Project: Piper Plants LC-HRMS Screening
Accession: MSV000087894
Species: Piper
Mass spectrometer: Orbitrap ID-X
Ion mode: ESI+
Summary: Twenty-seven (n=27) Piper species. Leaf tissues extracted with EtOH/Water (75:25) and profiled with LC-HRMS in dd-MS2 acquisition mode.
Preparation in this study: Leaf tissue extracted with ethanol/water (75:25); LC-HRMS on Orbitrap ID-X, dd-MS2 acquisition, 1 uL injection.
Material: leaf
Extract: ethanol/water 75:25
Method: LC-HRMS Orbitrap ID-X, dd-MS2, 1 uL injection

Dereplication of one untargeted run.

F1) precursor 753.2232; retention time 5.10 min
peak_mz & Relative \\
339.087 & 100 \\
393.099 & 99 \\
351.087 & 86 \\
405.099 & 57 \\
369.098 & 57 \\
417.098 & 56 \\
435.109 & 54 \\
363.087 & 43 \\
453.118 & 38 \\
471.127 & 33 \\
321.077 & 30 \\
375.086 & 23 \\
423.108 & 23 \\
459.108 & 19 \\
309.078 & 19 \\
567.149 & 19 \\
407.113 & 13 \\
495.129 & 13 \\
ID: Ion C34H41O19+, likely [M+H]+ of C34H40O19; structure open. Likely class: Flavonoids. Estimated probability 0.94.
Peak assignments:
  339.087 C19H15O6+
  351.087 C20H15O6+
  363.087 C21H15O6+
  369.098 C20H17O7+
  375.086 C22H15O6+
  407.113 C23H19O7+
  423.108 C23H19O8+
  453.118 C24H21O9+
  471.127 C24H23O10+
  495.129 C26H23O10+

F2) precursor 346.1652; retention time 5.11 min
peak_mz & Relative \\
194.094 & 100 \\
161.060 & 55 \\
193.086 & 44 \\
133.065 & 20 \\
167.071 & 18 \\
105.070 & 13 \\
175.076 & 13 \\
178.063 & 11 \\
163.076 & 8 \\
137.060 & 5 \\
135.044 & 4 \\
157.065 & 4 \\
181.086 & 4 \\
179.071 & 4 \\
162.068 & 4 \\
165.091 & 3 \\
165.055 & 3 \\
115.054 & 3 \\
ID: Ion formula C19H24NO5+; adduct and structure open. Estimated probability 0.98.
Peak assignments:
  105.070 C8H9+
  133.065 C9H9O+
  135.044 C8H7O2+
  137.060 C8H9O2+
  161.060 C10H9O2+
  163.076 C10H11O2+
  167.071 C9H11O3+
  175.076 C11H11O2+
  178.063 C10H10O3+•
  193.086 C11H13O3+
  194.094 C11H14O3+•

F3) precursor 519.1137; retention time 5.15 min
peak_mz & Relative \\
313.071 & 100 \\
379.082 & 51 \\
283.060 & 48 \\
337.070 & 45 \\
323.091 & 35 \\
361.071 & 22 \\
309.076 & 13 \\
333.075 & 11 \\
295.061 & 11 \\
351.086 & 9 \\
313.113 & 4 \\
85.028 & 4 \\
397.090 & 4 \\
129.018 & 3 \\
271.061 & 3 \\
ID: Ion C24H23O13+, likely [M+H]+ of C24H22O13; structure open. Likely class: Flavonoids. Estimated probability 0.95.
Peak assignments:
  283.060 C16H11O5+
  295.061 C17H11O5+
  309.076 C18H13O5+
  313.071 C17H13O6+
  323.091 C19H15O5+
  333.075 C20H13O5+
  337.070 C19H13O6+
  351.086 C20H15O6+
  361.071 C21H13O6+
  379.082 C21H15O7+

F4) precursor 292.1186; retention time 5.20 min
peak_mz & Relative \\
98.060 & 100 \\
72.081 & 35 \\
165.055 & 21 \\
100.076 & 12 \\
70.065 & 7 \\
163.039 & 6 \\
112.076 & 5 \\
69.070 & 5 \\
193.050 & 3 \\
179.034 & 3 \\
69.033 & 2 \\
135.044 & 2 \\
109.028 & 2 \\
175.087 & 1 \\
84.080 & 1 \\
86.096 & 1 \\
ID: Ion C15H18NO5+, likely [M+H]+ of C15H17NO5; structure open. Estimated probability 0.91.
Peak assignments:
  69.070 C5H9+
  70.065 C4H8N+
  72.081 C4H10N+
  98.060 C5H8NO+
  100.076 C5H10NO+
  112.076 C6H10NO+
  163.039 C9H7O3+
  165.055 C9H9O3+
Possible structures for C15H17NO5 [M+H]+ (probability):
  COc1cc(C2OC2C(=O)N2CCCC2)cc2c1OCO2 (in silico), p=12%
  something else, p=88%

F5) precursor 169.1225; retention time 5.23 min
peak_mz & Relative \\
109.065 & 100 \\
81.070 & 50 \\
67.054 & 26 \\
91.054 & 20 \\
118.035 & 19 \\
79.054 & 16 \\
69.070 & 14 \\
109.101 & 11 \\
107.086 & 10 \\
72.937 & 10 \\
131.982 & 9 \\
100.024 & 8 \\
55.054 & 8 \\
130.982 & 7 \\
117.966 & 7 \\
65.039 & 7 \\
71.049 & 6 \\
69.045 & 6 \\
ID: Ion formula C10H17O2+; adduct and structure open. Estimated probability 1.00.
Peak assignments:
  55.054 C4H7+
  65.039 C5H5+
  67.054 C5H7+
  69.070 C5H9+
  71.049 C4H7O+ loss of C6H10O
  79.054 C6H7+ loss of C4H10O2
  81.070 C6H9+ loss of C4H8O2
  91.054 C7H7+ loss of C3H10O2
  107.086 C8H11+ loss of C2H6O2
  109.065 C7H9O+ loss of C3H8O
  109.101 C8H13+ loss of C2H4O2
Possible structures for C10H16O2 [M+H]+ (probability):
  diosphenol, CC1=C(O)C(=O)C(C(C)C)CC1, p=8%
  2-oxo-3-p-menthenol, CC(C)C1=C(O)C(=O)C(C)CC1, p=6%
  cicrotoic acid, CC(=CC(=O)O)C1CCCCC1, p=4%
  something else, p=82%

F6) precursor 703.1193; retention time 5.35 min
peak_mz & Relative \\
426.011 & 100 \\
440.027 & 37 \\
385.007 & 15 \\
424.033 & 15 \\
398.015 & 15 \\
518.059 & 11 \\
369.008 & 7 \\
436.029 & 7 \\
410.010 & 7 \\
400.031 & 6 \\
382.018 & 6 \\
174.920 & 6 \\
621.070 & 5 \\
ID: Unassigned.

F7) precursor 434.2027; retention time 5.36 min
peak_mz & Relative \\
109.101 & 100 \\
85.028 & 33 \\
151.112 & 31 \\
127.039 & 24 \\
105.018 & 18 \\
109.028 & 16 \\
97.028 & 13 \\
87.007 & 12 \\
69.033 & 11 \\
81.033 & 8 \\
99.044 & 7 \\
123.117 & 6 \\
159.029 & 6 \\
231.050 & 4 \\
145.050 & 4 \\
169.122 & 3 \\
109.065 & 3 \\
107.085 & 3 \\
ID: Ion C19H32NO10+, likely [M+NH4]+ of C19H28O10; structure open. Likely class: Prenol lipids. Estimated probability 0.96.
Peak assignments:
  69.033 C4H5O+
  81.033 C5H5O+
  85.028 C4H5O2+
  87.007 C3H3O3+
  97.028 C5H5O2+
  99.044 C5H7O2+
  105.018 C3H5O4+
  109.028 C6H5O2+
  109.101 C8H13+
  123.117 C9H15+
  127.039 C6H7O3+
  151.112 C10H15O+
  159.029 C6H7O5+
  231.050 C9H11O7+

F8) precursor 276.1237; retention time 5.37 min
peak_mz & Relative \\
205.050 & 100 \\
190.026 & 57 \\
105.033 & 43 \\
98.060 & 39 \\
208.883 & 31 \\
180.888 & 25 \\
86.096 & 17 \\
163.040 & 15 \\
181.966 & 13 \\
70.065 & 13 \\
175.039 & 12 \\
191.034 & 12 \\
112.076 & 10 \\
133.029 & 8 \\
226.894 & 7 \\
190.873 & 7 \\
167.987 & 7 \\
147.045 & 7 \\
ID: Ion C15H18NO4+, likely [M+H]+ of C15H17NO4; structure open. Estimated probability 0.94.
Peak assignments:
  70.065 C4H8N+
  86.096 C5H12N+
  98.060 C5H8NO+
  105.033 C7H5O+
  112.076 C6H10NO+
  133.029 C8H5O2+
  147.045 C9H7O2+
  163.040 C9H7O3+
  175.039 C10H7O3+
  190.026 C10H6O4+•
  191.034 C10H7O4+ loss of C5H11N
  205.050 C11H9O4+ loss of C4H9N
Possible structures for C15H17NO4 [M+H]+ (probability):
  COc1cc2c(cc1C=CC(=O)N1CCCC1)OCO2, p=19%
  COc1cc(C=CC(=O)N2CCCC2)cc2c1OCO2, p=5%
  something else, p=76%

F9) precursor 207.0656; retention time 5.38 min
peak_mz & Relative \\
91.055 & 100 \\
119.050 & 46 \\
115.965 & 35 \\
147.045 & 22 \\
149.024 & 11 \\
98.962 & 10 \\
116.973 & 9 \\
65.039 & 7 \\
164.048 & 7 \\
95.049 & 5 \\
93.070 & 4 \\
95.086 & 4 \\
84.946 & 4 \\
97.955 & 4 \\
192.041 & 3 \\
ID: Ion formula C11H11O4+; adduct and structure open. Estimated probability 1.00.
Peak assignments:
  65.039 C5H5+
  91.055 C7H7+
  93.070 C7H9+
  95.049 C6H7O+
  119.050 C8H7O+ loss of C3H4O3
Possible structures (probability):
  Sinapic acid, COc1cc(C=CC(=O)O)cc(OC)c1O as [M+H-H2O]+, p=30%
  3-(4-hydroxy-3,5-dimethoxyphenyl)prop-2-ynal, COc1cc(C#CC=O)cc(OC)c1O as [M+H]+, p=6%
  something else, p=64%

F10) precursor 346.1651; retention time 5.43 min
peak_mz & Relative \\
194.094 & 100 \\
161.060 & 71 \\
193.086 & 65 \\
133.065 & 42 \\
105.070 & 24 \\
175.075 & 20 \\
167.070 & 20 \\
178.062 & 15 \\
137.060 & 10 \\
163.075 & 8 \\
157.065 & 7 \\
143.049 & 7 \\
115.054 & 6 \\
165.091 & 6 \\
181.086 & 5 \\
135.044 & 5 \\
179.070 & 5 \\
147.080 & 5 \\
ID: Ion formula C19H24NO5+; adduct and structure open. Estimated probability 0.98.
Peak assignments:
  105.070 C8H9+
  115.054 C9H7+
  133.065 C9H9O+
  135.044 C8H7O2+
  137.060 C8H9O2+
  143.049 C10H7O+
  147.080 C10H11O+
  157.065 C11H9O+
  161.060 C10H9O2+
  163.075 C10H11O2+
  165.091 C10H13O2+
  167.070 C9H11O3+
  175.075 C11H11O2+
  178.062 C10H10O3+•
  179.070 C10H11O3+
  181.086 C10H13O3+
  193.086 C11H13O3+
  194.094 C11H14O3+•

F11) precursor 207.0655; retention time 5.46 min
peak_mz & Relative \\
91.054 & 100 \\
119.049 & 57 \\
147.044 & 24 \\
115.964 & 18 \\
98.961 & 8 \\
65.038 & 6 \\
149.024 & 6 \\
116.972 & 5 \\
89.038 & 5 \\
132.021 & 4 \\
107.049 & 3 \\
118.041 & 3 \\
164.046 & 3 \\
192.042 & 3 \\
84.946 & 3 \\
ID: Ion formula C11H11O4+; adduct and structure open. Likely class: Cinnamic acids and derivatives. Estimated probability 1.00.
Peak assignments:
  65.038 C5H5+
  89.038 C7H5+
  91.054 C7H7+
  119.049 C8H7O+ loss of C3H4O3
  147.044 C9H7O2+ loss of C2H4O2
  149.024 C8H5O3+ loss of C3H6O

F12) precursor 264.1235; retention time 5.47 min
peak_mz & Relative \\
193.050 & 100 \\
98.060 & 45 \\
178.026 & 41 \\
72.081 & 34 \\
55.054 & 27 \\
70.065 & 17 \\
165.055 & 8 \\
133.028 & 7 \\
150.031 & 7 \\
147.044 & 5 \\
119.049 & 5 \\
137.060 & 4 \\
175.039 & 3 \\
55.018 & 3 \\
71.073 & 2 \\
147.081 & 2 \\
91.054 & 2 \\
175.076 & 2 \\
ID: Ion C14H18NO4+, likely [M+H]+ of C14H17NO4; structure open. Likely class: Cinnamic acids and derivatives. Estimated probability 0.99.
Peak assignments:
  55.054 C4H7+
  70.065 C4H8N+
  72.081 C4H10N+
  98.060 C5H8NO+
  119.049 C8H7O+
  133.028 C8H5O2+
  137.060 C8H9O2+
  147.044 C9H7O2+
  165.055 C9H9O3+ loss of C5H9NO
  178.026 C9H6O4+•
  193.050 C10H9O4+ loss of C4H9N

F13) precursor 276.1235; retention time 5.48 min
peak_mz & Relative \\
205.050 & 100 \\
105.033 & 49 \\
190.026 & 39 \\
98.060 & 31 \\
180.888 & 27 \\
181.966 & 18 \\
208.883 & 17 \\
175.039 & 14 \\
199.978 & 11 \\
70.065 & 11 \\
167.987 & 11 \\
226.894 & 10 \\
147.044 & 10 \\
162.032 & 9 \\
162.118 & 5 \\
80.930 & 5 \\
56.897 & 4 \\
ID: Ion C15H18NO4+, likely [M+H]+ of C15H17NO4; structure open. Estimated probability 0.95.
Peak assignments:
  70.065 C4H8N+
  98.060 C5H8NO+
  105.033 C7H5O+
  147.044 C9H7O2+
  175.039 C10H7O3+
  190.026 C10H6O4+•
  205.050 C11H9O4+ loss of C4H9N
Possible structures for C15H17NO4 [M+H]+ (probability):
  COc1cc2c(cc1C=CC(=O)N1CCCC1)OCO2, p=19%
  COc1cc(C=CC(=O)N2CCCC2)cc2c1OCO2, p=5%
  something else, p=76%

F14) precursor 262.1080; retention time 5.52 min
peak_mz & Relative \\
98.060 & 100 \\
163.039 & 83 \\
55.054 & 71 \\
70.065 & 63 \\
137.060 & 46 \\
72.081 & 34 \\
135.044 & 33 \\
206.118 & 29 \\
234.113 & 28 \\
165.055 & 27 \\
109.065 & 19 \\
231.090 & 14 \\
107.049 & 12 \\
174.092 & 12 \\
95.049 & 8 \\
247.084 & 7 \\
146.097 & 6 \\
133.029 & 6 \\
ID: Ion formula C14H16NO4+; adduct and structure open. Estimated probability 1.00.
Peak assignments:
  55.054 C4H7+
  70.065 C4H8N+
  72.081 C4H10N+
  95.049 C6H7O+
  98.060 C5H8NO+
  107.049 C7H7O+
  109.065 C7H9O+
  133.029 C8H5O2+
  135.044 C8H7O2+
  137.060 C8H9O2+
  146.097 C10H12N+
  163.039 C9H7O3+ loss of C5H9NO
  165.055 C9H9O3+ loss of C5H7NO
  174.092 C11H12NO+ loss of C3H4O3
  206.118 C12H16NO2+ loss of C2O2
  231.090 C13H13NO3+•
  234.113 C13H16NO3+ loss of CO

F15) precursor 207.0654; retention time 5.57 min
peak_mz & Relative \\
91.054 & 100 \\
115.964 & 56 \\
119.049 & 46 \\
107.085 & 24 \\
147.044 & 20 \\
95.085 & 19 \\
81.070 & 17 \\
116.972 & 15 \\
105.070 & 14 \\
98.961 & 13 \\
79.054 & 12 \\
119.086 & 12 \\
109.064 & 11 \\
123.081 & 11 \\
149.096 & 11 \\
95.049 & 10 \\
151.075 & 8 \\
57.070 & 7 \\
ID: Ion formula C11H11O4+; adduct and structure open. Estimated probability 1.00.
Peak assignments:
  79.054 C6H7+
  91.054 C7H7+
  95.049 C6H7O+
  105.070 C8H9+
  107.085 C8H11+ loss of C3O4
  109.064 C7H9O+ loss of C4H2O3
  119.049 C8H7O+ loss of C3H4O3
  119.086 C9H11+ loss of C2O4
  123.081 C8H11O+ loss of C3O3
  147.044 C9H7O2+ loss of C2H4O2
  151.075 C9H11O2+ loss of C2O2

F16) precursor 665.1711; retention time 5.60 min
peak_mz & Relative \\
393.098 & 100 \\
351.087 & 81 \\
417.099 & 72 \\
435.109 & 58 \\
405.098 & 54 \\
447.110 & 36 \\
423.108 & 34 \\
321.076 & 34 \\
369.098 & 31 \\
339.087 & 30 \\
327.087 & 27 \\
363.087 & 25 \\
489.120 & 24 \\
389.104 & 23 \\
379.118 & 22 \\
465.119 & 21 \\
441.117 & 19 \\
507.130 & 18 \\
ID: Ion C30H33O17+, likely [M+H]+ of C30H32O17; structure open. Likely class: Flavonoids. Estimated probability 0.96.
Peak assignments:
  321.076 C19H13O5+
  327.087 C18H15O6+
  339.087 C19H15O6+
  351.087 C20H15O6+
  363.087 C21H15O6+
  369.098 C20H17O7+
  379.118 C22H19O6+
  393.098 C22H17O7+
  423.108 C23H19O8+
  435.109 C24H19O8+
  441.117 C23H21O9+
  465.119 C25H21O9+
  507.130 C27H23O10+

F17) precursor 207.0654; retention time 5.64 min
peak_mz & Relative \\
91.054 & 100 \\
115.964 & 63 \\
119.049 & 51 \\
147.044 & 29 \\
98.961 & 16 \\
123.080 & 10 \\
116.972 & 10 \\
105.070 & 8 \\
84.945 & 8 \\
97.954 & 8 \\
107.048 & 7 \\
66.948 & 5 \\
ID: Ion formula C11H11O4+; adduct and structure open. Estimated probability 1.00.
Peak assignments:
  91.054 C7H7+
  105.070 C8H9+
  107.048 C7H7O+
  119.049 C8H7O+ loss of C3H4O3
  123.080 C8H11O+ loss of C3O3
  147.044 C9H7O2+ loss of C2H4O2
Possible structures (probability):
  Sinapic acid, COc1cc(C=CC(=O)O)cc(OC)c1O as [M+H-H2O]+, p=30%
  3-(4-hydroxy-3,5-dimethoxyphenyl)prop-2-ynal, COc1cc(C#CC=O)cc(OC)c1O as [M+H]+, p=6%
  something else, p=64%

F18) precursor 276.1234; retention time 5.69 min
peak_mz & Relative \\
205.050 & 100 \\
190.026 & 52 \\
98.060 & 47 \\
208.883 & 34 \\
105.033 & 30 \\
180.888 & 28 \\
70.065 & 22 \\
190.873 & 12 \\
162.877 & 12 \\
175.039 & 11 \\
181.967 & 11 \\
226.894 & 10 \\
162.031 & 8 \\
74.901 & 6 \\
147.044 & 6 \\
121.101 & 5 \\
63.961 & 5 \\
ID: Ion C15H18NO4+, likely [M+H]+ of C15H17NO4; structure open. Estimated probability 0.97.
Peak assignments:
  70.065 C4H8N+
  98.060 C5H8NO+
  105.033 C7H5O+
  121.101 C9H13+
  147.044 C9H7O2+
  175.039 C10H7O3+
  190.026 C10H6O4+•
  205.050 C11H9O4+ loss of C4H9N
Possible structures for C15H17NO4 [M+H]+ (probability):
  COc1cc2c(cc1C=CC(=O)N1CCCC1)OCO2, p=20%
  COc1cc(C=CC(=O)N2CCCC2)cc2c1OCO2, p=5%
  something else, p=75%

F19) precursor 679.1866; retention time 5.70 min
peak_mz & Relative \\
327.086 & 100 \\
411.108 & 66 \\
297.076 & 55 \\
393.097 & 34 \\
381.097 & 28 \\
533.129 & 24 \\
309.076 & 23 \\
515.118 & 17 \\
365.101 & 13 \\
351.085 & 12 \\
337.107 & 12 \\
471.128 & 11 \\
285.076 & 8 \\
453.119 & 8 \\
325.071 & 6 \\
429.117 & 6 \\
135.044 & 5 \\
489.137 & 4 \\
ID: Ion C31H35O17+, likely [M+H]+ of C31H34O17; structure open. Likely class: Flavonoids. Estimated probability 0.99.
Peak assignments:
  135.044 C8H7O2+
  285.076 C16H13O5+
  297.076 C17H13O5+
  309.076 C18H13O5+
  325.071 C18H13O6+
  327.086 C18H15O6+
  337.107 C20H17O5+
  351.085 C20H15O6+
  365.101 C21H17O6+
  381.097 C21H17O7+
  393.097 C22H17O7+
  411.108 C22H19O8+
  429.117 C22H21O9+
  453.119 C24H21O9+
  471.128 C24H23O10+
  489.137 C24H25O11+
  515.118 C25H23O12+
  533.129 C25H25O13+

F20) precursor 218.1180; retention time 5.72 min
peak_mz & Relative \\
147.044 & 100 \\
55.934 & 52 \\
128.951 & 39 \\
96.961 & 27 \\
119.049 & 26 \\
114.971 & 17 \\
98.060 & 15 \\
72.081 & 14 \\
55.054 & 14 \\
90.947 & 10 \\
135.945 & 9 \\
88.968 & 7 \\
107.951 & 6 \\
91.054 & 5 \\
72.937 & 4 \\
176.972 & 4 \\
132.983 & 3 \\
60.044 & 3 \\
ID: Ion C13H16NO2+, likely [M+H]+ of C13H15NO2; structure open. Likely class: Cinnamic acids and derivatives. Estimated probability 0.98.
Peak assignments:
  55.054 C4H7+
  72.081 C4H10N+
  91.054 C7H7+
  98.060 C5H8NO+
  119.049 C8H7O+ loss of C5H9NO
  147.044 C9H7O2+ loss of C4H9N
Possible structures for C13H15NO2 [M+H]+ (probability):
  3-(4-hydroxyphenyl)-1-pyrrolidin-1-ylprop-2-en-1-one, O=C(C=Cc1ccc(O)cc1)N1CCCC1, p=49%
  something else, p=51%

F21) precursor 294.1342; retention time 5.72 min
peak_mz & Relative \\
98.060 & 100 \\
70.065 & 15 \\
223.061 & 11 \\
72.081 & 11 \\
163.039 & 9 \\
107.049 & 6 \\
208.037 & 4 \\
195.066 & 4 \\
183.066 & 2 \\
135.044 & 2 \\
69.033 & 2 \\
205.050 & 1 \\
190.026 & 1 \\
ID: Ion C15H20NO5+, likely [M+H]+ of C15H19NO5; structure open. Estimated probability 0.91.
Peak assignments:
  70.065 C4H8N+
  72.081 C4H10N+
  98.060 C5H8NO+
  107.049 C7H7O+
  163.039 C9H7O3+
  223.061 C11H11O5+ loss of C4H9N

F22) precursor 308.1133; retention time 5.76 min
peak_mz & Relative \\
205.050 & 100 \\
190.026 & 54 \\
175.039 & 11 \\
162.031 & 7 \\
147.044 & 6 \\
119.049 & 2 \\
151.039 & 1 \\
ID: Ion formula C15H18NO6+; adduct and structure open. Estimated probability 0.99.
Peak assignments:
  147.044 C9H7O2+
  175.039 C10H7O3+
  190.026 C10H6O4+•
  205.050 C11H9O4+

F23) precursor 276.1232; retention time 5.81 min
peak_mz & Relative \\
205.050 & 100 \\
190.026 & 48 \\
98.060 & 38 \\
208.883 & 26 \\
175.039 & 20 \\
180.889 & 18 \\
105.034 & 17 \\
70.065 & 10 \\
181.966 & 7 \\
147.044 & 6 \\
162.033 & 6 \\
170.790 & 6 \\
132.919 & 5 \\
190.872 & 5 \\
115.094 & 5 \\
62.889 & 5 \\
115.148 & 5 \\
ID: Ion C15H18NO4+, likely [M+H]+ of C15H17NO4; structure open. Estimated probability 0.97.
Peak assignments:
  70.065 C4H8N+
  98.060 C5H8NO+
  105.034 C7H5O+
  147.044 C9H7O2+
  175.039 C10H7O3+
  190.026 C10H6O4+•
  205.050 C11H9O4+ loss of C4H9N
Possible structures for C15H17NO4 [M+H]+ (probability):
  COc1cc2c(cc1C=CC(=O)N1CCCC1)OCO2, p=19%
  COc1cc(C=CC(=O)N2CCCC2)cc2c1OCO2, p=5%
  something else, p=76%

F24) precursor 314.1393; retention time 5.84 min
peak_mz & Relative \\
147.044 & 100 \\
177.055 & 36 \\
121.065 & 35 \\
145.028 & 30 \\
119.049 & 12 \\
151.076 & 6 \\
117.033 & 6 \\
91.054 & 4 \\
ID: Ion formula C18H20NO4+; adduct and structure open. Estimated probability 1.00.
Peak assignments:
  91.054 C7H7+
  117.033 C8H5O+
  119.049 C8H7O+
  121.065 C8H9O+
  145.028 C9H5O2+
  147.044 C9H7O2+
  151.076 C9H11O2+
  177.055 C10H9O3+

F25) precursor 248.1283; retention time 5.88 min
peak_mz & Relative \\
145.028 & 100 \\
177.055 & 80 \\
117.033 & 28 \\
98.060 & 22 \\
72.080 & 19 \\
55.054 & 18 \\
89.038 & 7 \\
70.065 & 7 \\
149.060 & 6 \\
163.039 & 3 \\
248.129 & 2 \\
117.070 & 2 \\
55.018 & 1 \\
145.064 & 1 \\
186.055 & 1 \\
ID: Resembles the [M+H]+ spectrum of Feruloylputrescine (COc1cc(C=CC(=O)NCCCCN)ccc1O, m/z 265.1547); the precursor differs by -H3N. That gives C14H18NO3+. Likely change: ammonia lost, in the source or from an ammonium adduct. Treat the relationship as a lead only.
Peak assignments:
  55.054 C4H7+
  72.080 C4H10N+
  89.038 C7H5+
  98.060 C5H8NO+
  117.033 C8H5O+
  145.028 C9H5O2+
  145.064 C10H9O+
  149.060 C9H9O2+ loss of C5H9NO
  177.055 C10H9O3+ loss of C4H9N
  186.055 C11H8NO2+ loss of C3H10O
  248.129 precursor

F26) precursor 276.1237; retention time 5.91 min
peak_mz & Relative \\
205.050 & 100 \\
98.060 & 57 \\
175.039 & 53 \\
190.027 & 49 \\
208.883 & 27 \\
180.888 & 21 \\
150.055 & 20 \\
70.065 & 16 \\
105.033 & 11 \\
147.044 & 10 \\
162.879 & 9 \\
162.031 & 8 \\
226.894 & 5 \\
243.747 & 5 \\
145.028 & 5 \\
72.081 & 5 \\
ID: Ion C15H18NO4+, likely [M+H]+ of C15H17NO4; structure open. Estimated probability 0.97.
Peak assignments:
  70.065 C4H8N+
  72.081 C4H10N+
  98.060 C5H8NO+
  105.033 C7H5O+
  145.028 C9H5O2+
  147.044 C9H7O2+
  150.055 C8H8NO2+
  175.039 C10H7O3+
  190.027 C10H6O4+•
  205.050 C11H9O4+ loss of C4H9N
Possible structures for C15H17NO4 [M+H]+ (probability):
  COc1cc2c(cc1C=CC(=O)N1CCCC1)OCO2, p=19%
  COc1cc(C=CC(=O)N2CCCC2)cc2c1OCO2, p=5%
  something else, p=76%

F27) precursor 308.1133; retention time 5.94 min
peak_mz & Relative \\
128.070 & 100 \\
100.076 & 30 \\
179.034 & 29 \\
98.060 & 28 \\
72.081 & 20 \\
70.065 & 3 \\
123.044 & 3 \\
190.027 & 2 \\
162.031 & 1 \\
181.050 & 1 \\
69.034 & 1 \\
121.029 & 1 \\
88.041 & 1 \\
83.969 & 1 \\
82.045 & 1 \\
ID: Ion C15H18NO6+, likely [M+H]+ of C15H17NO6; structure open. Estimated probability 0.71.
Peak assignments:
  72.081 C4H10N+
  98.060 C5H8NO+
  100.076 C5H10NO+
  128.070 C6H10NO2+
  179.034 C9H7O4+

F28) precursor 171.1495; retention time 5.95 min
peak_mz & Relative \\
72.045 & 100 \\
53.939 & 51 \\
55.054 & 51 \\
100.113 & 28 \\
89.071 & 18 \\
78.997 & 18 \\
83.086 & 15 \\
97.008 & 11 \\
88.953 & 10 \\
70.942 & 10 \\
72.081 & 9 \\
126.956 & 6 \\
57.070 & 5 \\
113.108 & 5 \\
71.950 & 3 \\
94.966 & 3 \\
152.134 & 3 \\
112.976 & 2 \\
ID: Ion C9H19N2O+, likely [M+H]+ of C9H18N2O; structure open. Estimated probability 0.97.
Peak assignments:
  55.054 C4H7+
  57.070 C4H9+
  72.045 C3H6NO+ loss of C6H13N
  72.081 C4H10N+ loss of C5H9NO
  83.086 C6H11+ loss of C3H8N2O
  89.071 C3H9N2O+ loss of C6H10
  100.113 C6H14N+ loss of C3H5NO
  113.108 C6H13N2+ loss of C3H6O
Possible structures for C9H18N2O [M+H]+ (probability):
  3-Cyclohexyl-1,1-dimethylurea, CN(C)C(=O)NC1CCCCC1, p=36%
  something else, p=64%

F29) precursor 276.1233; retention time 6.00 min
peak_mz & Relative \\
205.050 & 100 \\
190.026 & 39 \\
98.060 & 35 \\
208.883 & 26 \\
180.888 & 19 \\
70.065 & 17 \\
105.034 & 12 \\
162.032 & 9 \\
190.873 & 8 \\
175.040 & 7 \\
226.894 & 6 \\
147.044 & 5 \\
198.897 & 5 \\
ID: Ion formula C15H18NO4+; adduct and structure open. Estimated probability 0.98.
Peak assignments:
  70.065 C4H8N+
  98.060 C5H8NO+
  105.034 C7H5O+
  147.044 C9H7O2+
  175.040 C10H7O3+
  190.026 C10H6O4+•
  205.050 C11H9O4+ loss of C4H9N
